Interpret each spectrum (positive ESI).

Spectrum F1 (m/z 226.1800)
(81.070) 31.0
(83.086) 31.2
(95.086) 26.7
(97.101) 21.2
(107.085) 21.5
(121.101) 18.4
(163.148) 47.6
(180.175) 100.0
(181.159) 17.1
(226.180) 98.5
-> Ion formula C13H24NO2+; adduct and structure open. Confidence 1.00. Observed at 4.8 min.
Peaks: m/z 81.070 C6H9+; m/z 83.086 C6H11+; m/z 95.086 C7H11+; m/z 97.101 C7H13+; m/z 107.085 C8H11+; m/z 121.101 C9H13+; m/z 163.148 C12H19+; m/z 180.175 C12H22N+; m/z 181.159 C12H21O+; m/z 226.180 precursor
Possible structures (probability): 0.09 13-amino-13-oxotridecanoic acid, NC(=O)CCCCCCCCCCCC(=O)O as [M+H-H2O]+ (in silico); 0.03 azacyclotetradecane-2,14-dione, O=C1CCCCCCCCCCCC(=O)N1 as [M+H]+; 0.03 12-(methylamino)-12-oxododecanoic acid, CNC(=O)CCCCCCCCCCC(=O)O as [M+H-H2O]+; 0.85 not listed

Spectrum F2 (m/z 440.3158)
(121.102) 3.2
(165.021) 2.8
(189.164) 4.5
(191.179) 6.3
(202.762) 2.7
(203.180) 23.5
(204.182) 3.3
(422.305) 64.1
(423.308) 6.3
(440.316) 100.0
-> Ion formula C28H42NO3+; adduct and structure open. Confidence 0.99. Observed at 5.2 min.
Peaks: m/z 121.102 C9H13+; m/z 189.164 C14H21+; m/z 191.179 C14H23+; m/z 203.180 C15H23+; m/z 422.305 C28H40NO2+; m/z 440.316 precursor

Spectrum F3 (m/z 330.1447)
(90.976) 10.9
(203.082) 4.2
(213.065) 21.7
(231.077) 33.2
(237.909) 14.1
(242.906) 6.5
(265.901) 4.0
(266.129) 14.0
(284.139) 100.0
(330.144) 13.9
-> Ion C17H20N3O4+, likely [M+H]+ of C17H19N3O4; structure open. Confidence 0.95. Observed at 4.8 min.
Peaks: m/z 203.082 C11H11N2O2+; m/z 213.065 C12H9N2O2+; m/z 231.077 C12H11N2O3+; m/z 266.129 C16H16N3O+; m/z 284.139 C16H18N3O2+; m/z 330.144 precursor
Possible structures for C17H19N3O4 [M+H]+ (probability): 0.17 Cc1cc(=O)c(C(=O)NC(C(=O)O)C(C)C)nn1-c1ccccc1 (in silico); 0.83 not listed

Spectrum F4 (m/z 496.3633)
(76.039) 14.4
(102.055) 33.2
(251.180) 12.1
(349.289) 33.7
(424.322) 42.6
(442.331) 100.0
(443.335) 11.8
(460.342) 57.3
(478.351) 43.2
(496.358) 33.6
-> Ion C28H50NO6+, likely [M+H]+ of C28H49NO6; structure open. Confidence 0.90. Observed at 4.5 min.
Peaks: m/z 76.039 C2H6NO2+; m/z 102.055 C4H8NO2+; m/z 251.180 C19H23+; m/z 349.289 C26H37+; m/z 424.322 C28H42NO2+; m/z 442.331 C28H44NO3+; m/z 460.342 C28H46NO4+; m/z 478.351 C28H48NO5+; m/z 496.358 precursor

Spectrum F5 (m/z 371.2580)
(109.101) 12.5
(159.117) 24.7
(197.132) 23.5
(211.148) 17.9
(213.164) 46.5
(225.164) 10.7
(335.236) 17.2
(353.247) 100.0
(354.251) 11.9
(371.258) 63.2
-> Ion formula C24H35O3+; adduct and structure open. Confidence 1.00. Observed at 4.9 min.
Peaks: m/z 109.101 C8H13+; m/z 159.117 C12H15+; m/z 197.132 C15H17+; m/z 211.148 C16H19+; m/z 213.164 C16H21+; m/z 225.164 C17H21+; m/z 335.236 C24H31O+; m/z 353.247 C24H33O2+; m/z 371.258 precursor

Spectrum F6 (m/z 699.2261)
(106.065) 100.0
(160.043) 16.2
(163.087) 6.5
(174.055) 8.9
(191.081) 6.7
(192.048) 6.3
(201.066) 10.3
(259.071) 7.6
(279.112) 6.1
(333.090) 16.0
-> Ion formula C32H39N6O8S2+; adduct and structure open. Confidence 0.99. Observed at 4.0 min.
Peaks: m/z 106.065 C7H8N+; m/z 160.043 C6H10NO2S+; m/z 163.087 C9H11N2O+; m/z 174.055 C10H8NO2+; m/z 191.081 C10H11N2O2+; m/z 192.048 C10H10NOS+

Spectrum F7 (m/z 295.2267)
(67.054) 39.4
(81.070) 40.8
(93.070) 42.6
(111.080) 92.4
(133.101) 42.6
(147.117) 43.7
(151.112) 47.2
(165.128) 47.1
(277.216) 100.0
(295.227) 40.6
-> Ion formula C18H31O3+; adduct and structure open. Confidence 1.00. Observed at 4.9 min.
Peaks: m/z 67.054 C5H7+; m/z 81.070 C6H9+; m/z 93.070 C7H9+; m/z 111.080 C7H11O+; m/z 133.101 C10H13+; m/z 147.117 C11H15+; m/z 151.112 C10H15O+; m/z 165.128 C11H17O+; m/z 277.216 C18H29O2+; m/z 295.227 precursor

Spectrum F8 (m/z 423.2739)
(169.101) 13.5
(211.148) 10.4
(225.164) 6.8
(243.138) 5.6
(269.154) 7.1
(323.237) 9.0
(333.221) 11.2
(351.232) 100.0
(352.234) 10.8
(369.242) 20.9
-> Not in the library, but it fragments like 3alpha,6beta,7beta,12alpha-Tetrahydroxy-5beta-cholan-24-oic Acid (CC(CCC(=O)O)C1CCC2C3C(O)C(O)C4CC(O)CCC4(C)C3CC(O)C12C) offset by -2.0157 = -H2. Formula C24H38O6, [M+H]+. Likely change: two fewer hydrogens (one more ring or double bond). Treat the relationship as a lead only. Observed at 4.8 min.
Peaks: m/z 169.101 C13H13+; m/z 211.148 C16H19+; m/z 225.164 C17H21+; m/z 323.237 C23H31O+; m/z 333.221 C24H29O+; m/z 351.232 C24H31O2+; m/z 369.242 C24H33O3+

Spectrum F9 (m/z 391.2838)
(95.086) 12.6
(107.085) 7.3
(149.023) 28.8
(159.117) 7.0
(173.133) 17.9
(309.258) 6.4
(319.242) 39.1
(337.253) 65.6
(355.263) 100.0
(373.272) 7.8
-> Ion formula C24H39O4+; adduct and structure open. Class: Steroids and steroid derivatives. Confidence 1.00. Observed at 4.8 min.
Peaks: m/z 95.086 C7H11+; m/z 107.085 C8H11+; m/z 149.023 C8H5O3+; m/z 159.117 C12H15+; m/z 173.133 C13H17+; m/z 309.258 C23H33+; m/z 319.242 C24H31+; m/z 337.253 C24H33O+; m/z 355.263 C24H35O2+

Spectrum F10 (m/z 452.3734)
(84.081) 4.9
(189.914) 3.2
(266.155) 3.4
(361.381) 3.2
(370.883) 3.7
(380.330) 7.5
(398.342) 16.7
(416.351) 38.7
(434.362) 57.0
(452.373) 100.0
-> Ion formula C27H50NO4+; adduct and structure open. Confidence 1.00. Observed at 4.5 min.
Peaks: m/z 84.081 C5H10N+; m/z 398.342 C27H44NO+; m/z 416.351 C27H46NO2+; m/z 434.362 C27H48NO3+; m/z 452.373 precursor

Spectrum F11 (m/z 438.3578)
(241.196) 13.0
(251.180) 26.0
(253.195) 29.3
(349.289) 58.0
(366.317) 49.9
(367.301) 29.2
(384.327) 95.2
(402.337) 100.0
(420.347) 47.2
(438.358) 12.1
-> Ion C26H48NO4+, likely [M+H]+ of C26H47NO4; structure open. Confidence 0.97. Observed at 4.4 min.
Peaks: m/z 349.289 C26H37+; m/z 384.327 C26H42NO+; m/z 402.337 C26H44NO2+; m/z 420.347 C26H46NO3+; m/z 438.358 precursor
Possible structures for C26H47NO4 [M+H]+ (probability): 0.07 CC(CCC(O)CCN)C1CCC2C3C(O)CC4CC(O)CCC4(C)C3CC(O)C12C (in silico); 0.05 CC(N)C(O)CCC(C)C1CCC2C3C(O)CC4CC(O)CCC4(C)C3CC(O)C12C (in silico); 0.88 not listed

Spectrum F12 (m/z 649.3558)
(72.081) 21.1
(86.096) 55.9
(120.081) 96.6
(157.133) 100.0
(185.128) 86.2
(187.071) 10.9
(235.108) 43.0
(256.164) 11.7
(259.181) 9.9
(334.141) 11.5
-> Ion C31H49N6O9+, likely [M+H]+ of C31H48N6O9; structure open. Confidence 0.99. Observed at 3.8 min.
Peaks: m/z 72.081 C4H10N+; m/z 86.096 C5H12N+; m/z 120.081 C8H10N+; m/z 157.133 C8H17N2O+; m/z 185.128 C9H17N2O2+; m/z 187.071 C7H11N2O4+; m/z 235.108 C12H15N2O3+; m/z 256.164 C10H20N6O2+•; m/z 259.181 C16H23N2O+; m/z 334.141 C18H22O6+•

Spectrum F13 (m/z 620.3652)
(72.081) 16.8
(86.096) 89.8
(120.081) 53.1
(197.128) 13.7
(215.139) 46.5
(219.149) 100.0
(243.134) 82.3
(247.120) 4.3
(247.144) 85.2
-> Ion formula C31H50N5O8+; adduct and structure open. Confidence 1.00. Observed at 4.0 min.
Peaks: m/z 72.081 C4H10N+; m/z 86.096 C5H12N+; m/z 120.081 C8H10N+; m/z 197.128 C10H17N2O2+; m/z 215.139 C10H19N2O3+; m/z 219.149 C13H19N2O+; m/z 243.134 C11H19N2O4+; m/z 247.144 C14H19N2O2+

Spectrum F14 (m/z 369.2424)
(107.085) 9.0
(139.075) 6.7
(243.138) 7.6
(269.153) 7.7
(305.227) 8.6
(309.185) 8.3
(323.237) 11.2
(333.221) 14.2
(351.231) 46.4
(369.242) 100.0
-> Ion formula C24H33O3+; adduct and structure open. Confidence 0.99. Observed at 4.8 min.
Peaks: m/z 107.085 C8H11+; m/z 139.075 C8H11O2+; m/z 243.138 C16H19O2+; m/z 269.153 C18H21O2+; m/z 305.227 C23H29+; m/z 309.185 C21H25O2+; m/z 323.237 C23H31O+; m/z 333.221 C24H29O+; m/z 351.231 C24H31O2+; m/z 369.242 precursor

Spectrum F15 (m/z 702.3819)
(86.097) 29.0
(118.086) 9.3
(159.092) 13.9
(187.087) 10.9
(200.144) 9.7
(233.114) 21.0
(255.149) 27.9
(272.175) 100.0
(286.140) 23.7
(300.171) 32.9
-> Ion formula C34H52N7O9+; adduct and structure open. Class: Polypeptides. Confidence 0.98. Observed at 4.0 min.
Peaks: m/z 86.097 C5H12N+; m/z 118.086 C5H12NO2+; m/z 159.092 C10H11N2+; m/z 187.087 C11H11N2O+; m/z 200.144 C14H18N+; m/z 255.149 C16H19N2O+; m/z 272.175 C16H22N3O+; m/z 286.140 C12H20N3O5+; m/z 300.171 C17H22N3O2+

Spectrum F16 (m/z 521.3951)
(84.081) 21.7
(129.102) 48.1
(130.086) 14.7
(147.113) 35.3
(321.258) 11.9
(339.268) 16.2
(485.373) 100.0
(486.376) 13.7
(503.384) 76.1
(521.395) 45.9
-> C30H52N2O5, seen as [M+H]+. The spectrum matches Lys-DCA, CC(CCC(=O)NC(CCCCN)C(=O)O)C1CCC2C3CCC4CC(O)CCC4(C)C3CC(O)C12C (MSI level 2). The isomer Lys-CDCA (CC(CCC(=O)NC(CCCCN)C(=O)O)C1CCC2C3C(O)CC4CC(O)CCC4(C)C3CCC12C) fits about as well. Observed at 4.7 min.
Peaks: m/z 84.081 C5H10N+; m/z 129.102 C6H13N2O+; m/z 130.086 C6H12NO2+; m/z 147.113 C6H15N2O2+; m/z 485.373 C30H49N2O3+; m/z 503.384 C30H51N2O4+; m/z 521.395 precursor

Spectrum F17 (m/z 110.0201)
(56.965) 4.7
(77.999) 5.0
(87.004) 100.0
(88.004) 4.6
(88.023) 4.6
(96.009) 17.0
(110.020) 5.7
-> No annotation. Observed at 4.0 min.

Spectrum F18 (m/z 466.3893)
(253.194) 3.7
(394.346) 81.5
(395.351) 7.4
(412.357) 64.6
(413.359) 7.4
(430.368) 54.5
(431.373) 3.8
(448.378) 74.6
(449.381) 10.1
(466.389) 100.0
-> Ion C28H52NO4+, likely [M+H]+ of C28H51NO4; structure open. Confidence 0.98. Observed at 4.7 min.
Peaks: m/z 253.194 C19H25+; m/z 394.346 C28H44N+; m/z 412.357 C28H46NO+; m/z 430.368 C28H48NO2+; m/z 448.378 C28H50NO3+; m/z 466.389 precursor

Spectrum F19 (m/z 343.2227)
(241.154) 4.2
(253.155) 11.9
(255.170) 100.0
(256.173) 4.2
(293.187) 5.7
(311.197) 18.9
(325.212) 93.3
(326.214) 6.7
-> Ion C17H31N2O5+, likely [M+H]+ of C17H30N2O5; structure open. Confidence 0.90. Observed at 4.8 min.
Peaks: m/z 241.154 C12H21N2O3+; m/z 253.155 C13H21N2O3+; m/z 255.170 C13H23N2O3+; m/z 293.187 C16H25N2O3+; m/z 311.197 C16H27N2O4+; m/z 325.212 C17H29N2O4+
Possible structures for C17H30N2O5 [M+H]+ (probability): 0.21 CCCCC12CN3CC(C)(CN(C1)C3C(O)C(O)C(O)CO)C2=O; 0.79 not listed

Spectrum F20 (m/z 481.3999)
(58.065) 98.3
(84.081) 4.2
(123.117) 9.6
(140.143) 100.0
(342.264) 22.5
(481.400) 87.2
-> Neutral formula C28H52N2O4 ([M+H]+); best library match Bis(2,2,6,6-tetramethyl-4-piperidyl)sebacate, SMILES CC1(C)CC(OC(=O)CCCCCCCCC(=O)OC2CC(C)(C)NC(C)(C)C2)CC(C)(C)N1. Observed at 3.9 min.
Peaks: m/z 58.065 C3H8N+; m/z 84.081 C5H10N+ tetrahydropyridinium (piperidine type); m/z 123.117 C9H15+; m/z 140.143 C9H18N+; m/z 342.264 C19H36NO4+; m/z 481.400 precursor

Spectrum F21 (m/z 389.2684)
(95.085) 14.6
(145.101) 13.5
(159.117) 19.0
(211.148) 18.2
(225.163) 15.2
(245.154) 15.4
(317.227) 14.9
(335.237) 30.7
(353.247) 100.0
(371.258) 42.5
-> Ion formula C24H37O4+; adduct and structure open. Confidence 1.00. Observed at 4.9 min.
Peaks: m/z 95.085 C7H11+; m/z 145.101 C11H13+; m/z 159.117 C12H15+; m/z 211.148 C16H19+; m/z 225.163 C17H21+; m/z 245.154 C16H21O2+; m/z 317.227 C24H29+; m/z 335.237 C24H31O+; m/z 353.247 C24H33O2+; m/z 371.258 C24H35O3+

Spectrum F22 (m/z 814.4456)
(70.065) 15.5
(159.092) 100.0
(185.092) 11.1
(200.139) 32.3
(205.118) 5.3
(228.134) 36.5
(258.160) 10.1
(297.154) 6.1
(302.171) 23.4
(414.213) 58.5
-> Ion C39H60N9O10+, likely [M+H]+ of C39H59N9O10; structure open. Confidence 0.97. Observed at 3.9 min.
Peaks: m/z 70.065 C4H8N+; m/z 159.092 C10H11N2+; m/z 185.092 C8H13N2O3+; m/z 200.139 C9H18N3O2+; m/z 205.118 C8H17N2O4+; m/z 228.134 C10H18N3O3+; m/z 258.160 C15H20N3O+; m/z 297.154 C12H25O8+; m/z 302.171 C13H24N3O5+
Possible structures for C39H59N9O10 [M+H]+ (probability): 0.11 CC(C)CC(NC(=O)C(N)CC(N)=O)C(=O)NC(Cc1c[nH]c2ccccc12)C(=O)NC(C(=O)N1CCCC1C(=O)NC(CO)C(=O)NC(C(=O)O)C(C)C)C(C)C (in silico); 0.89 not listed

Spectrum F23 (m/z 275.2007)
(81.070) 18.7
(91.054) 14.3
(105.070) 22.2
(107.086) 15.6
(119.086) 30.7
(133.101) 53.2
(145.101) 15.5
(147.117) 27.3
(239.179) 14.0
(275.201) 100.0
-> Ion formula C18H27O2+; adduct and structure open. Class: Fatty Acyls. Confidence 1.00. Observed at 4.7 min.
Peaks: m/z 81.070 C6H9+; m/z 91.054 C7H7+; m/z 105.070 C8H9+; m/z 107.086 C8H11+; m/z 119.086 C9H11+; m/z 133.101 C10H13+; m/z 145.101 C11H13+; m/z 147.117 C11H15+; m/z 239.179 C18H23+; m/z 275.201 precursor

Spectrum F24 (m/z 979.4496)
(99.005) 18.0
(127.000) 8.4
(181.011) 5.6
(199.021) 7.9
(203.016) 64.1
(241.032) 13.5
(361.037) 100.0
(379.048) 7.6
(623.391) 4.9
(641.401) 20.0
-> [M+Na]+ of C47H72O20: Betavulgaroside III, CC1(C)CCC2(C(=O)OC3OC(CO)C(O)C(O)C3O)CCC3(C)C(=CCC4C5(C)CCC(OC6OC(C(=O)O)C(O)C(OC(OCC(=O)O)C(O)C(=O)O)C6O)C(C)(C)C5CCC43C)C2C1, or an isomer much like it. Class: Prenol lipids. Confidence 0.94. Observed at 4.9 min.
Peaks: m/z 99.005 C2H4NaO3+; m/z 127.000 C3H4NaO4+; m/z 181.011 C6H6NaO5+; m/z 199.021 C6H8NaO6+; m/z 203.016 C5H8NaO7+; m/z 241.032 C8H10NaO7+; m/z 361.037 C11H14NaO12+; m/z 379.048 C11H16NaO13+; m/z 623.391 C36H56NaO7+; m/z 641.401 C36H58NaO8+
Possible structures for C47H72O20 [M+Na]+ (probability): 0.46 Betavulgaroside III, CC1(C)CCC2(C(=O)OC3OC(CO)C(O)C(O)C3O)CCC3(C)C(=CCC4C5(C)CCC(OC6OC(C(=O)O)C(O)C(OC(OCC(=O)O)C(O)C(=O)O)C6O)C(C)(C)C5CCC43C)C2C1; 0.54 not listed

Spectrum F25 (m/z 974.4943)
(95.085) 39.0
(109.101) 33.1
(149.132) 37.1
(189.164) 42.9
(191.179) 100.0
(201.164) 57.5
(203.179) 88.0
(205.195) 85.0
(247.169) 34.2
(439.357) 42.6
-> [M+NH4]+ of C47H72O20: Betavulgaroside III, CC1(C)CCC2(C(=O)OC3OC(CO)C(O)C(O)C3O)CCC3(C)C(=CCC4C5(C)CCC(OC6OC(C(=O)O)C(O)C(OC(OCC(=O)O)C(O)C(=O)O)C6O)C(C)(C)C5CCC43C)C2C1, or an isomer much like it. Class: Prenol lipids. Confidence 0.90. Observed at 4.9 min.
Peaks: m/z 95.085 C7H11+; m/z 109.101 C8H13+; m/z 149.132 C11H17+; m/z 189.164 C14H21+; m/z 191.179 C14H23+; m/z 201.164 C15H21+; m/z 203.179 C15H23+; m/z 205.195 C15H25+; m/z 247.169 C16H23O2+; m/z 439.357 C30H47O2+
Possible structures for C47H72O20 [M+NH4]+ (probability): 0.19 Betavulgaroside III, CC1(C)CCC2(C(=O)OC3OC(CO)C(O)C(O)C3O)CCC3(C)C(=CCC4C5(C)CCC(OC6OC(C(=O)O)C(O)C(OC(OCC(=O)O)C(O)C(=O)O)C6O)C(C)(C)C5CCC43C)C2C1; 0.81 not listed

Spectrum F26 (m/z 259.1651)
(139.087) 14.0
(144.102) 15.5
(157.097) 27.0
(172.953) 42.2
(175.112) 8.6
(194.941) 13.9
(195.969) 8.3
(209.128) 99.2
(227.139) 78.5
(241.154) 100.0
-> Ion C12H23N2O4+, likely [M+H]+ of C12H22N2O4; structure open. Class: Carboxylic acids and derivatives. Confidence 0.85. Observed at 3.9 min.
Peaks: m/z 139.087 C7H11N2O+; m/z 144.102 C7H14NO2+; m/z 157.097 C7H13N2O2+; m/z 209.128 C11H17N2O2+; m/z 227.139 C11H19N2O3+; m/z 241.154 C12H21N2O3+

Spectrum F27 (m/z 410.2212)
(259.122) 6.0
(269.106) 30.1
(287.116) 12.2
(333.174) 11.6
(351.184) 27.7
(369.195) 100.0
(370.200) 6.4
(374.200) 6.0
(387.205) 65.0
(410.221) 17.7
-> Unassigned. Observed at 4.9 min.

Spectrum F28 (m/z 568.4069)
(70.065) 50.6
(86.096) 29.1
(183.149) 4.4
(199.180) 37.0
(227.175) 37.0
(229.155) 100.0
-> Ion formula C29H54N5O6+; adduct and structure open. Confidence 0.97. Observed at 4.1 min.
Peaks: m/z 70.065 C4H8N+; m/z 86.096 C5H12N+; m/z 183.149 C10H19N2O+; m/z 199.180 C11H23N2O+; m/z 227.175 C12H23N2O2+; m/z 229.155 C11H21N2O3+

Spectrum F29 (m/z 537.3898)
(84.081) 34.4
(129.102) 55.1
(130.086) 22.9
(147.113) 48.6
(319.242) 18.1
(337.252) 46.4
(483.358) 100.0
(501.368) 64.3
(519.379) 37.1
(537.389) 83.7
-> [M+H]+ of Lys-CA (C30H52N2O6); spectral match. CC(CCC(=O)NC(CCCCN)C(=O)O)C1CCC2C3C(O)CC4CC(O)CCC4(C)C3CC(O)C12C. Observed at 4.3 min.
Peaks: m/z 84.081 C5H10N+; m/z 129.102 C6H13N2O+; m/z 130.086 C6H12NO2+; m/z 147.113 C6H15N2O2+; m/z 483.358 C30H47N2O3+; m/z 501.368 C30H49N2O4+; m/z 519.379 C30H51N2O5+; m/z 537.389 precursor

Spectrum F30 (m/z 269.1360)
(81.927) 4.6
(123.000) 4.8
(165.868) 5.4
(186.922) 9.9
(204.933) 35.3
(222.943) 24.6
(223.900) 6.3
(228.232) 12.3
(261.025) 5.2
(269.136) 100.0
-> Unassigned. Observed at 4.0 min.

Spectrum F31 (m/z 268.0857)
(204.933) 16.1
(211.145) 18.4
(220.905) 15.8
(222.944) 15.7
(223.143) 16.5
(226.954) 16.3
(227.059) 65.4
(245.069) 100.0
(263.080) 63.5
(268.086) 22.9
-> Unassigned. Observed at 3.9 min.

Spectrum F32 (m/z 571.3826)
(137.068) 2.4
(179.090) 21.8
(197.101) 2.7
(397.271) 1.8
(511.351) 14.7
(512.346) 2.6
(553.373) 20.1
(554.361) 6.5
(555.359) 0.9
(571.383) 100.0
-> [M+Na]+ of C30H52N4O5: Arg-UDCA, CC(CCC(=O)NC(CCCNC(=N)N)C(=O)O)C1CCC2C3C(O)CC4CC(O)CCC4(C)C3CCC12C, or an isomer much like it. Confidence 0.93. Observed at 4.8 min.
Peaks: m/z 137.068 C5H10N2NaO+; m/z 197.101 C6H14N4NaO2+; m/z 397.271 C24H38NaO3+; m/z 511.351 C29H48N2NaO4+; m/z 512.346 C28H47N3NaO4+; m/z 553.373 C30H50N4NaO4+; m/z 571.383 precursor
Possible structures for C30H52N4O5 [M+Na]+ (probability): 0.17 Arg-DCA, CC(CCC(=O)NC(CCCNC(=N)N)C(=O)O)C1CCC2C3CCC4CC(O)CCC4(C)C3CC(O)C12C; 0.05 Arg-UDCA, CC(CCC(=O)NC(CCCNC(=N)N)C(=O)O)C1CCC2C3C(O)CC4CC(O)CCC4(C)C3CCC12C; 0.03 CC(CCC(=O)NC(CCCN=C(N)N)C(=O)O)C1CCC2C3C(O)CC4CCCCC4(C)C3CC(O)C12C (in silico); 0.75 not listed

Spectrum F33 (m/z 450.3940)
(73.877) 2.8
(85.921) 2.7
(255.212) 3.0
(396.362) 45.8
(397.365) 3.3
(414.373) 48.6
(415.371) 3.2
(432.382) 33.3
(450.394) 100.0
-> Ion C28H52NO3+, likely [M+H]+ of C28H51NO3; structure open. Confidence 0.98. Observed at 5.1 min.
Peaks: m/z 396.362 C28H46N+; m/z 414.373 C28H48NO+; m/z 450.394 precursor

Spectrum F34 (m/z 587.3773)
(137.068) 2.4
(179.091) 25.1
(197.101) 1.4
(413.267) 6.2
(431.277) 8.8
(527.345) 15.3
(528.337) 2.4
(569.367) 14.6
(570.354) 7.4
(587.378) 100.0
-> Ion C30H52N4NaO6+, likely [M+Na]+ of C30H52N4O6; structure open. Confidence 0.97. Observed at 4.3 min.
Peaks: m/z 137.068 C5H10N2NaO+; m/z 413.267 C24H38NaO4+; m/z 431.277 C24H40NaO5+; m/z 527.345 C29H48N2NaO5+; m/z 569.367 C30H50N4NaO5+; m/z 587.378 precursor

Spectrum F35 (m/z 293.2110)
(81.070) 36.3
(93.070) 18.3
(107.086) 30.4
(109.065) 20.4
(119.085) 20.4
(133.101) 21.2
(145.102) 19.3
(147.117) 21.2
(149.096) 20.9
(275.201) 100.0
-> Ion formula C18H29O3+; adduct and structure open. Confidence 1.00. Observed at 4.7 min.
Peaks: m/z 81.070 C6H9+; m/z 93.070 C7H9+; m/z 107.086 C8H11+; m/z 109.065 C7H9O+; m/z 119.085 C9H11+; m/z 133.101 C10H13+; m/z 145.102 C11H13+; m/z 147.117 C11H15+; m/z 149.096 C10H13O+; m/z 275.201 C18H27O2+
Possible structures for C18H28O3 [M+H]+ (probability): 0.10 FA 18:4+1O, CCC=CCC1C(=O)C=CC1CCCCCCCC(=O)O; 0.90 not listed

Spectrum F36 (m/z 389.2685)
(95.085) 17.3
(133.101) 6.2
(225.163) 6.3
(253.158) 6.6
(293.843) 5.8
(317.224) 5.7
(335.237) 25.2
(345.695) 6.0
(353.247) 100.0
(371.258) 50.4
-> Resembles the [M+H]+ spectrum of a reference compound (CC(CCC(=O)OCC=CCO)C1CCC2C3C(=O)CC4CC(O)CCC4(C)C3CC(O)C12C, m/z 477.3211); the precursor differs by -C4H8O2. Ion C24H37O4+, neutral C24H36O4. The link is tentative. Observed at 4.4 min.
Peaks: m/z 95.085 C7H11+; m/z 133.101 C10H13+; m/z 335.237 C24H31O+; m/z 353.247 C24H33O2+; m/z 371.258 C24H35O3+

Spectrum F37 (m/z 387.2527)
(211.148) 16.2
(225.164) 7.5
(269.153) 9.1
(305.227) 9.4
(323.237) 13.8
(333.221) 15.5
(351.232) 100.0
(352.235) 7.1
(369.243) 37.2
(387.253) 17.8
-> Ion formula C24H35O4+; adduct and structure open. Confidence 1.00. Observed at 4.8 min.
Peaks: m/z 211.148 C16H19+; m/z 225.164 C17H21+; m/z 269.153 C18H21O2+; m/z 305.227 C23H29+; m/z 323.237 C23H31O+; m/z 333.221 C24H29O+; m/z 351.232 C24H31O2+; m/z 369.243 C24H33O3+; m/z 387.253 precursor

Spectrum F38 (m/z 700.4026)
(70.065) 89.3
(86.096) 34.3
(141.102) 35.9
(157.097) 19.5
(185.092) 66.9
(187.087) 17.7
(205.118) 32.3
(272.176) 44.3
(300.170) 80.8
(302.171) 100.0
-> Ion C35H54N7O8+, likely [M+H]+ of C35H53N7O8; structure open. Confidence 0.99. Observed at 3.9 min.
Peaks: m/z 70.065 C4H8N+; m/z 86.096 C5H12N+; m/z 141.102 C7H13N2O+; m/z 157.097 C7H13N2O2+; m/z 185.092 C8H13N2O3+; m/z 187.087 C11H11N2O+; m/z 205.118 C8H17N2O4+; m/z 272.176 C16H22N3O+; m/z 300.170 C17H22N3O2+; m/z 302.171 C13H24N3O5+

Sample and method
Source given for the study: Mammalia
Instrument: Q Exactive
Preparation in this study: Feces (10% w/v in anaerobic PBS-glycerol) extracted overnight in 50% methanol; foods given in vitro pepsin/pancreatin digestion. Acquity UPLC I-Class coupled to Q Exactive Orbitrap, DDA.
Extract: 50% methanol
Material: in vitro digested food
Method: LC-MS/MS, Q Exactive, DDA
Study: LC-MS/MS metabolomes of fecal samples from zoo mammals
